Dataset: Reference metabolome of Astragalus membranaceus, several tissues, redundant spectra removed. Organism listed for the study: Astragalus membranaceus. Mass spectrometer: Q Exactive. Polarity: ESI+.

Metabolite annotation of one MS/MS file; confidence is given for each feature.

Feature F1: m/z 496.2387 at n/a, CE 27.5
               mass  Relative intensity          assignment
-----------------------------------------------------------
            461.201                  10 C21H33O11+ loss of H2O + NH3
            285.170                 100         C15H25O5+
            267.159                  48         C15H23O4+
            165.128                  32          C11H17O+
            147.117                  68           C11H15+
            123.117                  22            C9H15+
            121.101                  12            C9H13+
            119.086                  12            C9H11+
            105.070                  12             C8H9+
             81.071                  25             C6H9+
Interpretation: Likely formula C21H34O12 ([M+NH4]+, ion C21H38NO12+).

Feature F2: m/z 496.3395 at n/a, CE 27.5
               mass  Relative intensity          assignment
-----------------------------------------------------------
            496.340                  74 C24H51NO7P+ precursor
            478.328                   6
            184.073                 100        C5H15NO4P+
            125.000                  14          C2H6O4P+
            104.107                  85          C5H14NO+
             95.086                   2
             86.097                  33           C5H12N+
             71.074                   2
             60.082                  12           C3H10N+
             57.071                   2
Interpretation: Level 3: LPC 16:0 | C24H50NO7P | [M+H]+.

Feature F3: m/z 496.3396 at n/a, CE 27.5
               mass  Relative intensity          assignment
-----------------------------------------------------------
            496.342                  12 C24H51NO7P+ precursor
            184.073                 100        C5H15NO4P+
            125.000                  10          C2H6O4P+
            104.108                   1
             95.086                   2
             93.070                   1
             86.097                  15           C5H12N+
             83.086                   1
             81.070                   2
             60.082                   4           C3H10N+
Interpretation: Ion formula C24H51NO7P+; adduct and structure open. Likely class: Glycerophospholipids.

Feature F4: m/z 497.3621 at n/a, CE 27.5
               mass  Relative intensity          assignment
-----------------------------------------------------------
            497.362                 100 C32H49O4+ precursor
            479.352                  44 C32H47O3+ loss of H2O
            419.331                  53 C30H43O+ loss of C2H6O3
            145.101                  27           C11H13+
            119.086                  32            C9H11+
            109.102                  75            C8H13+
            107.086                  24            C8H11+
             95.086                  38            C7H11+
             81.071                  30             C6H9+
             67.055                  26             C5H7+
Interpretation: Ion formula C32H49O4+; adduct and structure open. Likely class: Prenol lipids.

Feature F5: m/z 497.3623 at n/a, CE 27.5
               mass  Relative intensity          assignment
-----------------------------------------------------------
            497.363                 100 C32H49O4+ precursor
            479.354                  23 C32H47O3+ loss of H2O
            419.329                  25
            147.117                  25           C11H15+
            119.086                  23            C9H11+
            109.102                  99            C8H13+
            107.086                  28            C8H11+
             95.086                  36            C7H11+
             81.071                  30             C6H9+
             67.055                  25             C5H7+
Interpretation: Ion formula C32H49O4+; adduct and structure open. Likely class: Prenol lipids.

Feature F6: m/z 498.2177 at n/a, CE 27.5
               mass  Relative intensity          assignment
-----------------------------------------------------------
            393.103                  31
            231.050                  30          C9H11O7+
            127.039                 100           C6H7O3+
            109.029                  84           C6H5O2+
            105.019                  28           C3H5O4+
             99.045                  22           C5H7O2+
             97.029                  36           C5H5O2+
             87.008                  22           C3H3O3+
             85.029                  48           C4H5O2+
             81.034                  29            C5H5O+
Interpretation: Likely formula C20H32O13 ([M+NH4]+, ion C20H36NO13+).

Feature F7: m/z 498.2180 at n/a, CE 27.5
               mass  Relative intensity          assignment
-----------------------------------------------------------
            393.102                  37
            231.050                  24          C9H11O7+
            127.039                 100           C6H7O3+
            109.029                  86           C6H5O2+
            105.019                  29           C3H5O4+
             99.045                  26           C5H7O2+
             97.029                  41           C5H5O2+
             85.029                  55           C4H5O2+
             81.034                  32            C5H5O+
             70.066                  23
Interpretation: Ion formula C20H36NO13+; adduct and structure open.

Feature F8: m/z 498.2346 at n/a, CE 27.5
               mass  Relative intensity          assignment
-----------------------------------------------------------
            498.235                   8 C25H32N5O6+ precursor
            333.155                  14       C16H21N4O4+
            305.160                  15       C15H21N4O3+
            186.088                   6        C7H12N3O3+
            177.102                  16        C10H13N2O+
            166.086                   5         C9H12NO2+
            141.066                   4
            129.066                  16         C5H9N2O2+
            120.081                 100           C8H10N+
             70.066                   4            C4H8N+
Interpretation: Likely formula C25H31N5O6 ([M+H]+, ion C25H32N5O6+). Likely class: Polypeptides.
Structure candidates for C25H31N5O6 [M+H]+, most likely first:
- CC(N)C(=O)NCC(=O)NCC(=O)NC(Cc1ccccc1)C(=O)NC(Cc1ccccc1)C(=O)O (in silico) 20%
- none of these 80%

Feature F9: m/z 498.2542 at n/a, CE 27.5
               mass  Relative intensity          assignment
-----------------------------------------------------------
            307.102                  28         C12H19O9+
            163.060                  35          C6H11O5+
            145.050                  33           C6H9O4+
            127.039                 100           C6H7O3+
            120.081                  55           C8H10N+
            109.029                  36           C6H5O2+
            103.039                  56           C4H7O3+
             99.044                  28           C5H7O2+
             97.029                  32           C5H5O2+
             85.029                  66           C4H5O2+
Interpretation: Ion formula C21H40NO12+; adduct and structure open.

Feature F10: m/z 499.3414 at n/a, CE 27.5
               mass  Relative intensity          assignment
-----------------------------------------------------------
            499.341                  84 C31H47O5+ precursor
            481.329                  89
            421.310                 100 C29H41O2+ loss of C2H6O3
            187.148                  72           C14H19+
            159.116                  57           C12H15+
            147.117                  56           C11H15+
            133.101                  53           C10H13+
            119.086                  63            C9H11+
            109.102                  71            C8H13+
             95.086                  69            C7H11+
Interpretation: Ion formula C31H47O5+; adduct and structure open.

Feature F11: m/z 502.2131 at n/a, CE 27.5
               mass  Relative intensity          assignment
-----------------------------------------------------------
            249.060                  22          C9H13O8+
            231.050                  40          C9H11O7+
            145.050                  24           C6H9O4+
            127.039                  78           C6H7O3+
            109.029                  34           C6H5O2+
            105.019                  91           C3H5O4+
             97.029                  32           C5H5O2+
             87.008                  41           C3H3O3+
             85.029                 100           C4H5O2+
             69.034                  20            C4H5O+
Interpretation: Likely formula C19H32O14 ([M+NH4]+, ion C19H36NO14+). Likely class: Organooxygen compounds.

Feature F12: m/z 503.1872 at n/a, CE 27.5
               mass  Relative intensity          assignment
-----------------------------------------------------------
            341.134                  80       C15H21N2O7+
            323.124                  19       C15H19N2O6+
            207.076                 100       C10H11N2O3+
            191.082                   7       C10H11N2O2+
             99.045                   9           C5H7O2+
             97.029                   6           C5H5O2+
             85.029                  15           C4H5O2+
             81.034                  22            C5H5O+
             71.050                   5            C4H7O+
             69.034                  11            C4H5O+
Interpretation: Likely formula C21H30N2O12 ([M+H]+, ion C21H31N2O12+).

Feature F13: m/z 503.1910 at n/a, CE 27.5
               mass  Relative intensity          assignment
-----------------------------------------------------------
            323.127                  18         C20H19O4+
            311.128                  32         C19H19O4+
            279.101                   9         C18H15O3+
            251.107                  21         C17H15O2+
            219.080                   9          C16H11O+
            199.075                   9         C13H11O2+
            187.075                   9         C12H11O2+
            175.075                  31         C11H11O2+
            161.060                  13          C10H9O2+
            137.060                 100           C8H9O2+
Interpretation: [M+H-H2O]+, C26H32O11, COc1cc(C2Oc3c(OC)cc(C=CCO)cc3C2CO)ccc1OC1OC(CO)C(O)C(O)C1O, Dehydrodiconiferyl alcohol 4-O-beta-D-glucopyranoside [level 2] Isomers are not excluded.

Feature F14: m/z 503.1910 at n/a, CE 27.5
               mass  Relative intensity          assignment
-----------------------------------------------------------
            323.128                  30         C20H19O4+
            311.128                  26         C19H19O4+
            291.101                  13         C19H15O3+
            279.102                   9         C18H15O3+
            251.106                  16         C17H15O2+
            199.076                  14         C13H11O2+
            175.075                  43         C11H11O2+
            161.060                  12          C10H9O2+
            137.060                 100           C8H9O2+
             85.029                  15           C4H5O2+
Interpretation: Ion formula C26H31O10+; adduct and structure open.

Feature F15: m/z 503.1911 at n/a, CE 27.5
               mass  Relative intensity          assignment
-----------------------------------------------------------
            323.128                  16         C20H19O4+
            311.128                  31         C19H19O4+
            279.101                  11         C18H15O3+
            251.107                  19         C17H15O2+
            219.080                  11          C16H11O+
            187.076                  10         C12H11O2+
            175.075                  27         C11H11O2+
            161.059                  13          C10H9O2+
            137.060                 100           C8H9O2+
             86.097                  13
Interpretation: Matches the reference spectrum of Dehydrodiconiferyl alcohol 4-O-beta-D-glucopyranoside. Formula C26H32O11, ion [M+H-H2O]+, structure COc1cc(C2Oc3c(OC)cc(C=CCO)cc3C2CO)ccc1OC1OC(CO)C(O)C(O)C1O. Isomers are not excluded.

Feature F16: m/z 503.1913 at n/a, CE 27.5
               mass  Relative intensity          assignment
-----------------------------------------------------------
            323.128                  19         C20H19O4+
            311.128                  30         C19H19O4+
            279.101                   9         C18H15O3+
            255.196                  20
            251.107                  18         C17H15O2+
            193.159                  10          C13H21O+
            187.075                   9         C12H11O2+
            175.075                  29         C11H11O2+
            161.060                  15          C10H9O2+
            137.060                 100           C8H9O2+
Interpretation: Ion formula C26H31O10+; adduct and structure open. Likely class: 2-arylbenzofuran flavonoids.

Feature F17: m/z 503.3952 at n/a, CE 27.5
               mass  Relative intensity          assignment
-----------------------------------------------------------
            503.396                 100 C29H51N4O3+ precursor
            486.369                  55 C29H48N3O3+ loss of NH3
            469.343                  24
            468.358                   9 C29H46N3O2+ loss of H2O + NH3
            451.332                   3
            311.127                   4
            251.106                   3         C17H15O2+
            175.076                   4         C11H11O2+
            161.060                   2
            137.060                  12           C8H9O2+
Interpretation: Ion formula C29H51N4O3+; adduct and structure open.

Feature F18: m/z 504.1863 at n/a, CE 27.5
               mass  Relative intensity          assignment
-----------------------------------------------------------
            504.186                  99 C25H30NO10+ precursor
            342.134                 100        C19H20NO5+
            324.123                  14        C19H18NO4+
            275.070                   5         C18H11O3+
            206.081                  12        C11H12NO3+
            190.086                   8        C11H12NO2+
            189.078                  19       C11H11NO2+•
            188.071                  30        C11H10NO2+
            149.060                   8           C9H9O2+
            135.044                   7           C8H7O2+
Interpretation: Ion formula C25H30NO10+; adduct and structure open.

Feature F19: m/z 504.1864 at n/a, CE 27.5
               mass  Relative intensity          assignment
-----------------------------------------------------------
            504.187                  96 C25H30NO10+ precursor
            342.134                 100        C19H20NO5+
            324.123                  12        C19H18NO4+
            293.081                   5         C18H13O4+
            206.081                  14        C11H12NO3+
            190.087                   8        C11H12NO2+
            189.078                  18       C11H11NO2+•
            188.071                  32        C11H10NO2+
            149.060                   8           C9H9O2+
            135.044                   8           C8H7O2+
Interpretation: Ion formula C25H30NO10+; adduct and structure open.

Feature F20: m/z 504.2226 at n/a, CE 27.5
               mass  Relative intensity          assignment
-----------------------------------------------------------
            504.223                  65 C26H34NO9+ precursor
            342.170                  68        C20H24NO4+
            342.136                   3
            206.118                 100        C12H16NO2+
            166.073                   4
             86.097                   2
Interpretation: Ion formula C26H34NO9+; adduct and structure open.
